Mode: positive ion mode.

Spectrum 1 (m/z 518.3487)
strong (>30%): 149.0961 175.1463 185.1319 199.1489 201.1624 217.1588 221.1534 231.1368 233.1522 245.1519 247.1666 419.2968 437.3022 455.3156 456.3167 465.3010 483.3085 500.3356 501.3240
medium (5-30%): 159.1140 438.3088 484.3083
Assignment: Ion formula C30H48NO6+; adduct and structure open. It comes off at 340 s.
Assigned peaks: 149.0961 = C10H13O+; 185.1319 = C14H17+; 201.1624 = C15H21+; 217.1588 = C15H21O+; 221.1534 = C14H21O2+; 231.1368 = C15H19O2+; 233.1522 = C15H21O2+; 437.3022 = C29H41O3+ (CH7NO3 lost); 455.3156 = C29H43O4+ (CH5NO2 lost); 465.3010 = C30H41O4+ (2 H2O + NH3 lost); 483.3085 = C30H43O5+ (H2O + NH3 lost); 500.3356 = C30H46NO5+ (H2O lost)

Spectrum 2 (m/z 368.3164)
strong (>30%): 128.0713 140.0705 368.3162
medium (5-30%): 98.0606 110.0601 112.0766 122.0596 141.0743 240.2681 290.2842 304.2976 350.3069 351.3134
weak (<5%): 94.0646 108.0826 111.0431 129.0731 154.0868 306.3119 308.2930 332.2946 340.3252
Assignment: Ion formula C22H42NO3+; adduct and structure open. It comes off at 505 s.
Assigned peaks: 94.0646 = C6H8N+; 98.0606 = C5H8NO+; 110.0601 = C6H8NO+; 111.0431 = C6H7O2+; 122.0596 = C7H8NO+; 128.0713 = C6H10NO2+; 140.0705 = C7H10NO2+; 240.2681 = C16H34N+ (C6H8O3 lost); 290.2842 = C20H36N+ (C2H6O3 lost); 308.2930 = C20H38NO+ (C2H4O2 lost); 368.3162 = C22H42NO3+ precursor

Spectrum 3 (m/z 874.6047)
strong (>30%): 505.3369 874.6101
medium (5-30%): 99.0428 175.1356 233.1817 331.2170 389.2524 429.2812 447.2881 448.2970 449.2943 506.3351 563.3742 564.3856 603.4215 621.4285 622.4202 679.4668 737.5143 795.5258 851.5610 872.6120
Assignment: Not annotated. It comes off at 580 s.

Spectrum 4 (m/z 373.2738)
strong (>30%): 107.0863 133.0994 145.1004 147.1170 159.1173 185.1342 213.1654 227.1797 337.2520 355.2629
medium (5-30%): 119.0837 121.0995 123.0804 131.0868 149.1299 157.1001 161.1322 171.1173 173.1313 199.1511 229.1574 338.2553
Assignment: Ion formula C24H37O3+; adduct and structure open. Class: Steroids and steroid derivatives. It comes off at 347 s.
Assigned peaks: 107.0863 = C8H11+; 123.0804 = C8H11O+; 145.1004 = C11H13+; 147.1170 = C11H15+; 157.1001 = C12H13+; 159.1173 = C12H15+; 161.1322 = C12H17+; 171.1173 = C13H15+; 173.1313 = C13H17+; 227.1797 = C17H23+ (C7H14O3 lost); 229.1574 = C16H21O+ (C8H16O2 lost); 337.2520 = C24H33O+ (2 H2O lost); 355.2629 = C24H35O2+ (H2O lost)

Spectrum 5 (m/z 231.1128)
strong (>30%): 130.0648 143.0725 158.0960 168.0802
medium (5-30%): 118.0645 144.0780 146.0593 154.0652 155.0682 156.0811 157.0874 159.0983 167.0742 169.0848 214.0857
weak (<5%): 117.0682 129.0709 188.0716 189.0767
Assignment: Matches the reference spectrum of Tetrahydroharman-3-carboxylic acid. Formula C13H14N2O2, ion [M+H]+, structure CC1NC(C(=O)O)Cc2c1[nH]c1ccccc21. Class: Harmala alkaloids. It comes off at 102 s.
Assigned peaks: 118.0645 = C8H8N+ (C5H7NO2 lost); 130.0648 = C9H8N+ indolylmethyl (quinolinium); 143.0725 = C10H9N+•; 146.0593 = C9H8NO+ (C4H7NO lost); 154.0652 = C11H8N+ (C2H7NO2 lost); 156.0811 = C11H10N+ (C2H5NO2 lost); 157.0874 = C11H11N+•; 158.0960 = C11H12N+ (C2H3NO2 lost); 168.0802 = C12H10N+ (CH5NO2 lost)

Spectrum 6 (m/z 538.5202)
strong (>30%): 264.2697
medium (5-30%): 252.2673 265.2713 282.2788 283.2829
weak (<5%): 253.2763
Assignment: Cer 18:1;O2/16:0, C34H67NO3, [M+H]+; ceramide by its class-specific fragments. It comes off at 628 s.
Assigned peaks: 252.2673 = C17H34N+; 282.2788 = C18H36NO+

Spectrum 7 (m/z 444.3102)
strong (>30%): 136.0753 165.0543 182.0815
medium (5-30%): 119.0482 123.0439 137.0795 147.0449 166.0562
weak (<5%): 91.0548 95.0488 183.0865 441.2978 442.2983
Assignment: FA 18:2 amide of tyrosine, C27H41NO4, [M+H]+ (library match). (N-acyl amide). It comes off at 435 s.
Assigned peaks: 91.0548 = C7H7+; 95.0488 = C6H7O+; 119.0482 = C8H7O+; 123.0439 = C7H7O2+; 136.0753 = C8H10NO+; 165.0543 = C9H9O3+; 182.0815 = C9H12NO3+

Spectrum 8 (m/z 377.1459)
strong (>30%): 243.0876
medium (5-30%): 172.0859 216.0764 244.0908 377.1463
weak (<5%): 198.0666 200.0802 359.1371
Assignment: [M+H]+ of C17H20N4O6. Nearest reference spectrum Riboflavin, Cc1cc2nc3c(O)nc(=O)nc-3n(CC(O)C(O)C(O)CO)c2cc1C; the fit is partial, so an isomer is as likely. Class: Organoheterocyclic compounds > Pteridines and derivatives. It comes off at 166 s.
Assigned peaks: 172.0859 = C10H10N3+; 198.0666 = C11H8N3O+ (C6H13NO5 lost); 243.0876 = C12H11N4O2+ (C5H10O4 lost); 377.1463 = C17H21N4O6+ precursor

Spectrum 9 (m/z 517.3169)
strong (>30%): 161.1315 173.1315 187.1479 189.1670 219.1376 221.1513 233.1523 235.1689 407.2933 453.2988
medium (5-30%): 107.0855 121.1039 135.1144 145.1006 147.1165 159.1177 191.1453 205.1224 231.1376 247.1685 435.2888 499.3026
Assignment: Likely formula C30H44O7 ([M+H]+, ion C30H45O7+). It comes off at 304 s.
Assigned peaks: 107.0855 = C8H11+; 145.1006 = C11H13+; 147.1165 = C11H15+; 161.1315 = C12H17+; 173.1315 = C13H17+; 187.1479 = C14H19+; 205.1224 = C13H17O2+; 219.1376 = C14H19O2+; 231.1376 = C15H19O2+; 233.1523 = C15H21O2+; 235.1689 = C15H23O2+; 247.1685 = C16H23O2+; 407.2933 = C28H39O2+ (C2H6O5 lost); 435.2888 = C29H39O3+ (CH6O4 lost); 453.2988 = C29H41O4+ (CH2O2 + H2O lost); 499.3026 = C30H43O6+ (H2O lost)

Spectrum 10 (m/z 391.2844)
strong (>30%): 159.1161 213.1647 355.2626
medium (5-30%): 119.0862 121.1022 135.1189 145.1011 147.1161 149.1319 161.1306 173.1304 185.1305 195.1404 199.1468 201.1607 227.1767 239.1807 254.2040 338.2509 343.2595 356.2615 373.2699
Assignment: Ion formula C24H39O4+; adduct and structure open. Class: Steroids and steroid derivatives. It comes off at 288 s.
Assigned peaks: 119.0862 = C9H11+; 145.1011 = C11H13+; 147.1161 = C11H15+; 149.1319 = C11H17+; 159.1161 = C12H15+; 199.1468 = C15H19+ (C9H20O4 lost); 355.2626 = C24H35O2+ (2 H2O lost)

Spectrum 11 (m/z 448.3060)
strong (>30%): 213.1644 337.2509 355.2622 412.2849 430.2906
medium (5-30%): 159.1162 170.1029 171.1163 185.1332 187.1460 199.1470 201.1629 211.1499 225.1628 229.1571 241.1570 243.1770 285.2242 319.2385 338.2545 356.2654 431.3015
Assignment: Ion formula C26H42NO5+; adduct and structure open. Class: Steroids and steroid derivatives. It comes off at 321 s.
Assigned peaks: 159.1162 = C12H15+; 171.1163 = C13H15+; 199.1470 = C15H19+; 201.1629 = C15H21+; 213.1644 = C16H21+; 225.1628 = C17H21+; 229.1571 = C16H21O+; 241.1570 = C17H21O+; 337.2509 = C24H33O+ (C2H9NO4 lost); 355.2622 = C24H35O2+ (C2H7NO3 lost); 412.2849 = C26H38NO3+ (2 H2O lost); 431.3015 = C26H41NO4+•

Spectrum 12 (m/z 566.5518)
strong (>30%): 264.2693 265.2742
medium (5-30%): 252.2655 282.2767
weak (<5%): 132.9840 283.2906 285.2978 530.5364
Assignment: Head-group and chain ions give ceramide: Cer 18:1;O2/18:0, C36H71NO3, [M+H]+. It comes off at 666 s.
Assigned peaks: 264.2693 = C18H34N+

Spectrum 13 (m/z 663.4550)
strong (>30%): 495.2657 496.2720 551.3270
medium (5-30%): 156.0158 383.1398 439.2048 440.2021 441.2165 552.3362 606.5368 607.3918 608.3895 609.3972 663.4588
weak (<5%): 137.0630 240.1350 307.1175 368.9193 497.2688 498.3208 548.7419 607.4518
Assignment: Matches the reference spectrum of Tris(2,4-di-tert-butylphenyl)phosphate. Formula C42H63O4P, ion [M+H]+, structure CC(C)(C)c1ccc(OP(=O)(Oc2ccc(C(C)(C)C)cc2C(C)(C)C)Oc2ccc(C(C)(C)C)cc2C(C)(C)C)c(C(C)(C)C)c1. Belongs to Organic phosphoric acids and derivatives. It comes off at 645 s.
Assigned peaks: 383.1398 = C22H24O4P+; 439.2048 = C26H32O4P+; 495.2657 = C30H40O4P+ (C12H24 lost); 551.3270 = C34H48O4P+ (C8H16 lost); 552.3362 = C34H49O4P+•; 607.3918 = C38H56O4P+ (C4H8 lost); 663.4588 = C42H64O4P+ precursor

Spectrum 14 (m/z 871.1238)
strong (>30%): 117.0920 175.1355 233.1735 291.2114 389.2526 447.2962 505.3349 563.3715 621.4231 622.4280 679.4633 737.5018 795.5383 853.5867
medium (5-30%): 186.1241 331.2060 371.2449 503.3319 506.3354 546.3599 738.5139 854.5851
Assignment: Unassigned. It comes off at 577 s.

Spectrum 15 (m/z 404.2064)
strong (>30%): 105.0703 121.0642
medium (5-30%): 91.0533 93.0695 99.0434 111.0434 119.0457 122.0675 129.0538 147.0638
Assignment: Likely formula C22H26O6 ([M+NH4]+, ion C22H30NO6+). It comes off at 317 s.
Chance of each structure for C22H26O6 [M+NH4]+: Cc1ccc(C2OC3COC(c4ccc(C)cc4)OC3C(C(O)CO)O2)cc1 (47%); Cc1ccc(C2OCC(C(O)C(O)C3COC(c4ccc(C)cc4)O3)O2)cc1 (9%); Cc1ccccc1C1OC2COC(c3ccccc3C)OC2C(C(O)CO)O1 (4%); Cc1ccc(C2OCC(C3OC(c4ccc(C)cc4)OC3C(O)CO)O2)cc1 (3%); something else (37%)
Assigned peaks: 91.0533 = C7H7+; 93.0695 = C7H9+; 99.0434 = C5H7O2+; 105.0703 = C8H9+; 111.0434 = C6H7O2+; 121.0642 = C8H9O+; 129.0538 = C6H9O3+

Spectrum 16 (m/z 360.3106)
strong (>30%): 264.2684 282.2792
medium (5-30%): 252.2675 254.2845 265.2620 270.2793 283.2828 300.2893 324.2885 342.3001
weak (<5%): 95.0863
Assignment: Ion formula C20H42NO4+; adduct and structure open. It comes off at 396 s.
Assigned peaks: 252.2675 = C17H34N+ (C3H8O4 lost); 254.2845 = C17H36N+ (C3H6O4 lost); 264.2684 = C18H34N+ (C2H8O4 lost); 270.2793 = C17H36NO+ (C3H6O3 lost); 282.2792 = C18H36NO+ (C2H6O3 lost); 300.2893 = C18H38NO2+ (C2H4O2 lost); 324.2885 = C20H38NO2+ (2 H2O lost); 342.3001 = C20H40NO3+ (H2O lost)

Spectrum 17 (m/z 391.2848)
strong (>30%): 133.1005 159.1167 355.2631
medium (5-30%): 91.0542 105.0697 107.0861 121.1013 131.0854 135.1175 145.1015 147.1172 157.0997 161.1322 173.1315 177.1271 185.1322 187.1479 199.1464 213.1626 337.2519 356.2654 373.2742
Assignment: Ion formula C24H39O4+; adduct and structure open. Class: Steroids and steroid derivatives. It comes off at 299 s.
Assigned peaks: 91.0542 = C7H7+; 105.0697 = C8H9+; 107.0861 = C8H11+; 121.1013 = C9H13+; 131.0854 = C10H11+; 133.1005 = C10H13+; 135.1175 = C10H15+; 145.1015 = C11H13+; 147.1172 = C11H15+; 159.1167 = C12H15+; 161.1322 = C12H17+; 173.1315 = C13H17+; 177.1271 = C12H17O+; 185.1322 = C14H17+; 187.1479 = C14H19+; 213.1626 = C16H21+ (C8H18O4 lost); 337.2519 = C24H33O+ (3 H2O lost); 355.2631 = C24H35O2+ (2 H2O lost); 373.2742 = C24H37O3+ (H2O lost)

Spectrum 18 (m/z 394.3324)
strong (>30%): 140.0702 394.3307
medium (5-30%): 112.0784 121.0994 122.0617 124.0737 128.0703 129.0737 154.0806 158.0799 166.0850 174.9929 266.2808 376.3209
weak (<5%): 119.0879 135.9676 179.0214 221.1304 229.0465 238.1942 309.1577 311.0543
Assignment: Ion formula C24H44NO3+; adduct and structure open. It comes off at 508 s.
Chance of each structure: CP 55, CCCCCCC(C)(C)c1ccc(C2CC(O)CCC2CCCO)c(O)c1 as [M+NH4]+ (5%); 1-(2-hydroxyethyl)-3-octadec-9-enylpyrrole-2,5-diol, CCCCCCCCC=CCCCCCCCCc1cc(O)n(CCO)c1O as [M+H]+ (3%); CCC(C)CC(C)CCCCCCCCCCCC(O)=C1C(=O)CN(C)C1=O as [M+H]+ (3%); something else (89%)
Assigned peaks: 128.0703 = C6H10NO2+; 140.0702 = C7H10NO2+; 166.0850 = C9H12NO2+; 376.3209 = C24H42NO2+ (H2O lost); 394.3307 = C24H44NO3+ precursor

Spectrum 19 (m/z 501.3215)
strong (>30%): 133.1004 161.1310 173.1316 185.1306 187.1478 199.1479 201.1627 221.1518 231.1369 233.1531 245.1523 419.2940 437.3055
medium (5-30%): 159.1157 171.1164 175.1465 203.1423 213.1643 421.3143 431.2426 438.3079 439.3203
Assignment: Ion formula C30H45O6+; adduct and structure open. It comes off at 331 s.
Assigned peaks: 133.1004 = C10H13+; 159.1157 = C12H15+; 171.1164 = C13H15+; 173.1316 = C13H17+; 187.1478 = C14H19+; 199.1479 = C15H19+; 201.1627 = C15H21+; 203.1423 = C14H19O+; 213.1643 = C16H21+; 231.1369 = C15H19O2+; 233.1531 = C15H21O2+; 245.1523 = C16H21O2+; 419.2940 = C29H39O2+ (CH6O4 lost); 431.2426 = C25H35O6+ (C5H10 lost); 437.3055 = C29H41O3+ (CH2O2 + H2O lost); 439.3203 = C29H43O3+ (CH2O3 lost)

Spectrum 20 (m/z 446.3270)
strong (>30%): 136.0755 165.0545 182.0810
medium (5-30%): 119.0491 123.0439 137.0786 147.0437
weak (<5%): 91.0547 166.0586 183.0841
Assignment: Ion formula C27H44NO4+; adduct and structure open. Class: Carboxylic acids and derivatives. It comes off at 456 s.
Assigned peaks: 91.0547 = C7H7+; 119.0491 = C8H7O+; 123.0439 = C7H7O2+; 136.0755 = C8H10NO+; 147.0437 = C9H7O2+; 165.0545 = C9H9O3+; 182.0810 = C9H12NO3+

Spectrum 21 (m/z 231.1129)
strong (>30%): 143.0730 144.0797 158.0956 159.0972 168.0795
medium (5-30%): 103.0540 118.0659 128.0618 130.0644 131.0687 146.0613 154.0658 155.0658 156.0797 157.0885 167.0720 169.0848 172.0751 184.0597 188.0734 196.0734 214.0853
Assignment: [M+H]+ of C13H14N2O2: Tetrahydroharman-3-carboxylic acid, CC1NC(C(=O)O)Cc2c1[nH]c1ccccc21, or an isomer much like it. Class: Harmala alkaloids. It comes off at 133 s.
Chance of each structure for C13H14N2O2 [M+H]+: Tetrahydroharman-3-carboxylic acid, CC1NC(C(=O)O)Cc2c1[nH]c1ccccc21 (36%); CC1c2c([nH]c3ccccc23)CNC1C(=O)O (4%); something else (60%)
Assigned peaks: 103.0540 = C8H7+ (C5H8N2O2 lost); 118.0659 = C8H8N+ (C5H7NO2 lost); 128.0618 = C10H8+•; 130.0644 = C9H8N+ (C4H7NO2 lost); 143.0730 = C10H9N+•; 144.0797 = C10H10N+ (C3H5NO2 lost); 154.0658 = C11H8N+ (C2H7NO2 lost); 156.0797 = C11H10N+ (C2H5NO2 lost); 157.0885 = C11H11N+•; 158.0956 = C11H12N+ (C2H3NO2 lost); 167.0720 = C12H9N+•; 168.0795 = C12H10N+ (CH5NO2 lost); 172.0751 = C11H10NO+ (C2H5NO lost); 214.0853 = C13H12NO2+ (NH3 lost)

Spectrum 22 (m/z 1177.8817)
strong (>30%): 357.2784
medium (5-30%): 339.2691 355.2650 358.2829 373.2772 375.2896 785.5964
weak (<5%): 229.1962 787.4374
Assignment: No annotation. It comes off at 360 s.

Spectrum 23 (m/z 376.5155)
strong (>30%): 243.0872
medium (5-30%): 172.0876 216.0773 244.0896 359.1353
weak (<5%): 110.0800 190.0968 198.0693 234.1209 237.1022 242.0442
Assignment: No annotation. It comes off at 165 s.

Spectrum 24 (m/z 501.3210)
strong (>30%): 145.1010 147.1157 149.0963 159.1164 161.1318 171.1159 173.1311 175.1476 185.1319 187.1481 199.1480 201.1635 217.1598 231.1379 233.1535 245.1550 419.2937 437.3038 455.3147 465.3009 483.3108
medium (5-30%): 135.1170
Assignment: Ion formula C30H45O6+; adduct and structure open. It comes off at 339 s.
Assigned peaks: 135.1170 = C10H15+; 145.1010 = C11H13+; 147.1157 = C11H15+; 149.0963 = C10H13O+; 159.1164 = C12H15+; 161.1318 = C12H17+; 171.1159 = C13H15+; 175.1476 = C13H19+; 185.1319 = C14H17+; 187.1481 = C14H19+; 199.1480 = C15H19+; 201.1635 = C15H21+; 231.1379 = C15H19O2+; 233.1535 = C15H21O2+; 419.2937 = C29H39O2+ (CH6O4 lost); 437.3038 = C29H41O3+ (CH2O2 + H2O lost); 455.3147 = C29H43O4+ (CH2O2 lost); 465.3009 = C30H41O4+ (2 H2O lost); 483.3108 = C30H43O5+ (H2O lost)

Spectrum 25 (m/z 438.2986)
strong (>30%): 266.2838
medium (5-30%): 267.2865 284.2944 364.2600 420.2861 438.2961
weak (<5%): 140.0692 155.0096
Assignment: Likely formula C21H44NO6P ([M+H]+, ion C21H45NO6P+). Class: Glycerophospholipids. It comes off at 397 s.
Assigned peaks: 155.0096 = C3H8O5P+; 266.2838 = C18H36N+ (C3H9O6P lost); 284.2944 = C18H38NO+ (C3H7O5P lost); 364.2600 = C18H39NO4P+ (C3H6O2 lost); 420.2861 = C21H43NO5P+ (H2O lost); 438.2961 = C21H45NO6P+ precursor

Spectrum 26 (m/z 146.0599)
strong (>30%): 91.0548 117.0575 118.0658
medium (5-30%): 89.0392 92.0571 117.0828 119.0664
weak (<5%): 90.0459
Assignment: Ion formula C9H8NO+; adduct and structure open. It comes off at 187 s.
Assigned peaks: 89.0392 = C7H5+ (C2H3NO lost); 91.0548 = C7H7+ (C2HNO lost); 117.0575 = C8H7N+•; 118.0658 = C8H8N+ (CO lost)

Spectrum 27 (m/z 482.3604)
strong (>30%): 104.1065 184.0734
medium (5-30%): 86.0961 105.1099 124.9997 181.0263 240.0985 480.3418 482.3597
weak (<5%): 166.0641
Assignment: Level 3: C24H52NO6P | [M+H]+ | LPC O-16:0 or isomer. Belongs to ether lysophosphatidylcholine. It comes off at 406 s.
Assigned peaks: 86.0961 = C5H12N+; 104.1065 = C5H14NO+; 124.9997 = C2H6O4P+; 184.0734 = C5H15NO4P+; 482.3597 = C24H53NO6P+ precursor

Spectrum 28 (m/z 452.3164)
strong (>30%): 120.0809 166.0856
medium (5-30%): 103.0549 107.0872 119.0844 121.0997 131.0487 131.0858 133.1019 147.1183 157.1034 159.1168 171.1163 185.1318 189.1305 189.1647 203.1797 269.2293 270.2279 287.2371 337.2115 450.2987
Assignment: C29H41NO3, [M+H]+: FA 20:4 amide of phenylalanine or an isomer (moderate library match). Class: N-acyl amide. It comes off at 476 s.
Assigned peaks: 103.0549 = C8H7+; 119.0844 = C9H11+; 120.0809 = C8H10N+; 131.0487 = C9H7O+; 131.0858 = C10H11+; 133.1019 = C10H13+; 159.1168 = C12H15+; 166.0856 = C9H12NO2+; 171.1163 = C13H15+; 185.1318 = C14H17+; 203.1797 = C15H23+; 287.2371 = C20H31O+ (C9H11NO2 lost)

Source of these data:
Organism or sample type: Mus musculus
MS platform: impact
This injection: extract: methanol-water (1:1); material: caecum tissue; health: healthy; method: C18 RP-UHPLC, Bruker Maxis Impact, positive ESI
Title: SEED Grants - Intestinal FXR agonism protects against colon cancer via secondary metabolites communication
